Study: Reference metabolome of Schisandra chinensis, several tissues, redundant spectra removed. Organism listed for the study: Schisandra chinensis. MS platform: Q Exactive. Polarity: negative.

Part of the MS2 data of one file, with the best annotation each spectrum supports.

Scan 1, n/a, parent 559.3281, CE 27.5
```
59.0139 100 (C2H3O2-)
61.9883 92
69.0832 33
97.0297 9 (C5H5O2-)
99.0452 43 (C5H7O2-)
111.0453 12 (C6H7O2-)
323.2242 18 (C19H31O4-)
499.3080 82 (C30H43O6-)
500.3118 13
517.3184 22 (C30H45O7-)
```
The ion is C32H47O8-. Confidence 0.91.

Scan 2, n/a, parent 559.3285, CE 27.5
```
59.0138 14 (C2H3O2-)
61.9883 26
99.0453 9 (C5H7O2-)
421.2759 5 (C28H37O3-)
437.3061 35 (C29H41O3-)
438.3094 4
455.3170 6 (C29H43O4-)
497.3276 14 (C31H45O5-)
515.3366 3
559.3276 100 (precursor)
```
The ion is C32H47O8-. Confidence 0.97.

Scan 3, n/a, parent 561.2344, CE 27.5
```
59.0138 95 (C2H3O2-)
87.0452 75 (C4H7O2-)
89.0246 75 (C3H5O3-)
109.0659 58 (C7H9O-)
131.0350 67 (C5H7O4-)
149.0458 55 (C5H9O5-)
425.1979 85 (C25H29O6-)
499.2327 78
543.2244 100 (C29H35O10-)
561.2340 87 (precursor)
```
The ion is C29H37O11-. Confidence 1.00.

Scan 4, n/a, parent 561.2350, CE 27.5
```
59.0138 32 (C2H3O2-)
87.0452 48 (C4H7O2-)
109.0660 61 (C7H9O-)
255.1026 33 (C16H15O3-)
407.1857 36
425.1970 83 (C25H29O6-)
481.2236 55 (C28H33O7-)
499.2333 100 (C28H35O8-)
543.2236 67 (C29H35O10-)
561.2380 83 (precursor)
```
Likely formula C29H38O11 ([M-H]-, ion C29H37O11-). Confidence 0.99.

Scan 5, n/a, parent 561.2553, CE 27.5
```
59.0138 96 (C2H3O2-)
71.0139 56 (C3H3O2-)
85.0297 11 (C4H5O2-)
89.0245 100 (C3H5O3-)
101.0246 39 (C4H5O3-)
113.0247 11 (C5H5O3-)
131.0351 60 (C5H7O4-)
149.0457 82 (C5H9O5-)
191.0563 33 (C7H11O6-)
267.1605 32 (C15H23O4-)
```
The ion is C26H41O13-. Confidence 0.99.

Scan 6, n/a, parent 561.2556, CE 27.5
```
59.0138 100 (C2H3O2-)
71.0138 56 (C3H3O2-)
85.0294 10 (C4H5O2-)
89.0245 97 (C3H5O3-)
101.0245 39 (C4H5O3-)
113.0246 10 (C5H5O3-)
119.0352 7 (C4H7O4-)
131.0351 65 (C5H7O4-)
149.0457 77 (C5H9O5-)
191.0562 48 (C7H11O6-)
```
The ion is C26H41O13-. Confidence 0.99.

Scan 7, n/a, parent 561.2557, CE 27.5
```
59.0138 41 (C2H3O2-)
71.0139 42 (C3H3O2-)
85.0296 13 (C4H5O2-)
89.0245 33 (C3H5O3-)
96.9602 16
101.0245 27 (C4H5O3-)
131.0351 23 (C5H7O4-)
191.0565 14 (C7H11O6-)
385.2238 17 (C20H33O7-)
561.2549 100 (precursor)
```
The ion is C26H41O13-. Confidence 0.99.

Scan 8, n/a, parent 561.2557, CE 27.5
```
59.0138 6 (C2H3O2-)
71.0139 4
89.0245 5 (C3H5O3-)
149.0454 4
249.1496 5 (C15H21O3-)
267.1602 100 (C15H23O4-)
268.1640 6
```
Likely formula C26H42O13 ([M-H]-, ion C26H41O13-). Confidence 0.99.

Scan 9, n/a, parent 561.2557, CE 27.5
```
59.0139 13 (C2H3O2-)
71.0138 11 (C3H3O2-)
89.0246 19 (C3H5O3-)
99.0089 23 (C4H3O3-)
113.0246 14 (C5H5O3-)
223.1703 11 (C14H23O2-)
249.1502 12 (C15H21O3-)
267.1604 100 (C15H23O4-)
525.2482 11
561.2571 87 (precursor)
```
Likely formula C26H42O13 ([M-H]-, ion C26H41O13-). Confidence 0.96.

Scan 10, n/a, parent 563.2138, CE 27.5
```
59.0138 19 (C2H3O2-)
172.0533 15 (C11H8O2-•)
191.0562 90 (C7H11O6-)
255.0299 15
283.1342 100 (C18H19O3-)
284.0321 20 (C15H8O6-•)
301.1447 38 (C18H21O4-)
327.1608 13 (C20H23O4-)
345.1708 69 (C20H25O5-)
371.1505 36 (C21H23O6-)
```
Likely formula C28H36O12 ([M-H]-, ion C28H35O12-). Confidence 0.96.

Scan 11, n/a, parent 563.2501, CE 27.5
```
59.0139 30 (C2H3O2-)
69.0955 23
72.9932 34 (C2HO3-)
93.0347 24 (C6H5O-)
97.0297 23 (C5H5O2-)
173.0456 24 (C7H9O5-)
191.0564 100 (C7H11O6-)
284.0329 32 (C15H8O6-•)
371.1509 29 (C21H23O6-)
545.2397 59 (C29H37O10-)
```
The ion is C29H39O11-. Confidence 0.98.

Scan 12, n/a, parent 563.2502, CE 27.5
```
109.0660 42 (C7H9O-)
179.1079 49 (C11H15O2-)
259.1346 20 (C16H19O3-)
465.2289 26 (C28H33O6-)
483.2392 66 (C28H35O7-)
501.2500 26 (C28H37O8-)
509.2199 25 (C29H33O8-)
527.2288 100 (C29H35O9-)
545.2402 46 (C29H37O10-)
563.2490 38 (precursor)
```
The ion is C29H39O11-. Confidence 1.00.

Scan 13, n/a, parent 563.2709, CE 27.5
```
59.0138 32 (C2H3O2-)
71.0139 33 (C3H3O2-)
101.0246 23 (C4H5O3-)
161.0456 21 (C6H9O5-)
191.0562 19 (C7H11O6-)
227.0351 40 (C13H7O4-)
255.0299 72
284.0329 100 (C15H8O6-•)
285.0395 28
371.2075 50 (C19H31O7-)
```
Ion formula probably C26H43O13-. Confidence 0.78.

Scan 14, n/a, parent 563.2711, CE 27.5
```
59.0138 100 (C2H3O2-)
71.0138 39 (C3H3O2-)
89.0245 68 (C3H5O3-)
101.0245 30 (C4H5O3-)
113.0246 15 (C5H5O3-)
119.0350 14 (C4H7O4-)
131.0351 48 (C5H7O4-)
149.0457 40 (C5H9O5-)
179.0562 18 (C6H11O6-)
191.0562 23 (C7H11O6-)
```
The ion is C26H43O13-. Confidence 0.99.

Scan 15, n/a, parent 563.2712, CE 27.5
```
59.0138 100 (C2H3O2-)
71.0139 44 (C3H3O2-)
85.0296 8 (C4H5O2-)
89.0245 73 (C3H5O3-)
101.0245 29 (C4H5O3-)
113.0246 11 (C5H5O3-)
119.0352 9 (C4H7O4-)
131.0351 57 (C5H7O4-)
149.0457 62 (C5H9O5-)
191.0563 34 (C7H11O6-)
```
The ion is C26H43O13-. Confidence 0.99.

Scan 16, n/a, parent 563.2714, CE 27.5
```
59.0138 62 (C2H3O2-)
71.0139 42 (C3H3O2-)
89.0245 46 (C3H5O3-)
101.0245 27 (C4H5O3-)
131.0351 18 (C5H7O4-)
227.0351 31 (C13H7O4-)
255.0300 70
284.0327 100 (C15H8O6-•)
285.0392 18
371.2074 57 (C19H31O7-)
```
Ion formula probably C26H43O13-. Confidence 0.78.

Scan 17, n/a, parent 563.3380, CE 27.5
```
125.0245 100 (C6H5O3-)
137.0247 45 (C7H5O3-)
164.0483 48 (C9H8O3-•)
165.0560 21 (C9H9O3-)
179.0713 36 (C10H11O3-)
285.2228 32 (C20H29O-)
359.1500 85 (C20H23O6-)
489.3019 26 (C32H41O4-)
519.3478 72 (C34H47O4-)
563.3370 95 (precursor)
```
The ion is C35H47O6-. Confidence 0.96.

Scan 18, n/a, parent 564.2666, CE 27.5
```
59.0139 23 (C2H3O2-)
71.0139 47 (C3H3O2-)
73.0296 17 (C3H5O2-)
85.0295 19 (C4H5O2-)
101.0246 29 (C4H5O3-)
113.0246 18 (C5H5O3-)
131.0352 29 (C5H7O4-)
161.0455 33 (C6H9O5-)
389.2181 100 (C19H33O8-)
521.2611 43 (C24H41O12-)
```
Ion formula probably C25H42NO13-. Confidence 0.77.

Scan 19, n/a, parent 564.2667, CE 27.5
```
59.0139 41 (C2H3O2-)
71.0139 54 (C3H3O2-)
85.0296 19 (C4H5O2-)
89.0245 30 (C3H5O3-)
101.0245 32 (C4H5O3-)
113.0246 22 (C5H5O3-)
161.0458 34 (C6H9O5-)
227.1654 24 (C13H23O3-)
389.2187 100 (C19H33O8-)
521.2603 47 (C24H41O12-)
```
Ion formula probably C25H42NO13-. Confidence 0.77.

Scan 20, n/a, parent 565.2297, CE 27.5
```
287.0558 9 (C15H11O6-)
326.0798 6
341.1030 8 (C19H17O6-)
356.1264 5
357.1343 7 (C20H21O6-)
371.1503 7 (C21H23O6-)
373.1292 40 (C20H21O7-)
388.1530 17 (C21H24O7-•)
403.1764 100 (C22H27O7-)
404.1802 9
```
Likely formula C28H38O12 ([M-H]-, ion C28H37O12-). Confidence 0.99.

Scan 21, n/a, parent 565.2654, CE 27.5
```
59.0139 13 (C2H3O2-)
73.0295 15 (C3H5O2-)
89.0245 17 (C3H5O3-)
109.0660 94 (C7H9O-)
163.1130 22 (C11H15O-)
207.1028 23 (C12H15O3-)
463.2340 20 (C25H35O8-)
485.2546 17 (C28H37O7-)
521.2758 48 (C28H41O9-)
565.2659 100 (precursor)
```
The ion is C29H41O11-. Confidence 0.99.

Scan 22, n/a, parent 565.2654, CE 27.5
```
57.0345 7 (C3H5O-)
59.0138 5 (C2H3O2-)
68.9866 5
87.0452 5 (C4H7O2-)
89.0244 7 (C3H5O3-)
101.0246 6 (C4H5O3-)
109.0660 5 (C7H9O-)
463.2332 7 (C25H35O8-)
547.2579 4
565.2675 100 (precursor)
```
The ion is C29H41O11-. Confidence 1.00.

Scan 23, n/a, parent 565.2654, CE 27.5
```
69.0346 24 (C4H5O-)
72.9931 42 (C2HO3-)
97.0296 86 (C5H5O2-)
137.0611 43 (C8H9O2-)
449.2179 28 (C24H33O8-)
467.2290 100 (C24H35O9-)
501.2495 21 (C28H37O8-)
529.2454 48 (C29H37O9-)
547.2565 88 (C29H39O10-)
565.2720 46 (precursor)
```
The ion is C29H41O11-. Confidence 1.00.

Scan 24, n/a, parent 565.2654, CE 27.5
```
59.0139 9 (C2H3O2-)
69.0346 24 (C4H5O-)
72.9932 13 (C2HO3-)
97.0296 100 (C5H5O2-)
285.1503 9 (C18H21O3-)
421.2239 14 (C23H33O7-)
449.2187 20 (C24H33O8-)
519.2601 11 (C28H39O9-)
547.2557 26 (C29H39O10-)
565.2664 80 (precursor)
```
The ion is C29H41O11-. Confidence 1.00.

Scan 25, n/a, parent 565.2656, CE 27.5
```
69.0346 26 (C4H5O-)
97.0296 100 (C5H5O2-)
139.0767 14 (C8H11O2-)
421.2230 23 (C23H33O7-)
431.2082 10 (C24H31O7-)
449.2176 21 (C24H33O8-)
501.2500 33 (C28H37O8-)
529.2452 35 (C29H37O9-)
547.2582 15
565.2676 89 (precursor)
```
The ion is C29H41O11-. Confidence 1.00.

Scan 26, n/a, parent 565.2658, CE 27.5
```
73.0295 18 (C3H5O2-)
87.0452 39 (C4H7O2-)
109.0660 36 (C7H9O-)
121.0661 15 (C8H9O-)
125.0608 26 (C7H9O2-)
137.0608 24 (C8H9O2-)
153.0557 13 (C8H9O3-)
533.2403 15 (C28H37O10-)
547.2574 16 (C29H39O10-)
565.2663 100 (precursor)
```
The ion is C29H41O11-. Confidence 0.99.

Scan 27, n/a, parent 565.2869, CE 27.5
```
59.0139 58 (C2H3O2-)
71.0139 46 (C3H3O2-)
73.0295 16 (C3H5O2-)
85.0295 22 (C4H5O2-)
101.0245 36 (C4H5O3-)
113.0247 18 (C5H5O3-)
131.0352 29 (C5H7O4-)
161.0457 26 (C6H9O5-)
373.2233 100 (C19H33O7-)
505.2661 25 (C24H41O11-)
```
The ion is C26H45O13-. Confidence 0.98.

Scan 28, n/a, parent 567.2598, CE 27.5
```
59.0139 100 (C2H3O2-)
83.0504 34 (C5H7O-)
113.0244 12 (C5H5O3-)
127.0403 26 (C6H7O3-)
137.0609 13 (C8H9O2-)
153.0557 11 (C8H9O3-)
369.1692 11
507.2390 27 (C30H35O7-)
525.2526 31
567.2554 18 (precursor)
```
The ion is C32H39O9-. Confidence 0.99.

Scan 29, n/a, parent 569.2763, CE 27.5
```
59.0138 100 (C2H3O2-)
61.9884 15
509.2538 20 (C30H37O7-)
```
The ion is C32H41O9-. Confidence 0.90.

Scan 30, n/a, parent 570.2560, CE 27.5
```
59.0138 16 (C2H3O2-)
68.9995 8
71.0138 10 (C3H3O2-)
89.0245 17 (C3H5O3-)
101.0246 6 (C4H5O3-)
131.0352 9 (C5H7O4-)
149.0458 10 (C5H9O5-)
233.1548 100 (C15H21O2-)
234.1584 6
293.0885 10 (C11H17O9-)
```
Ion formula probably C27H40NO12-. Confidence 0.68.
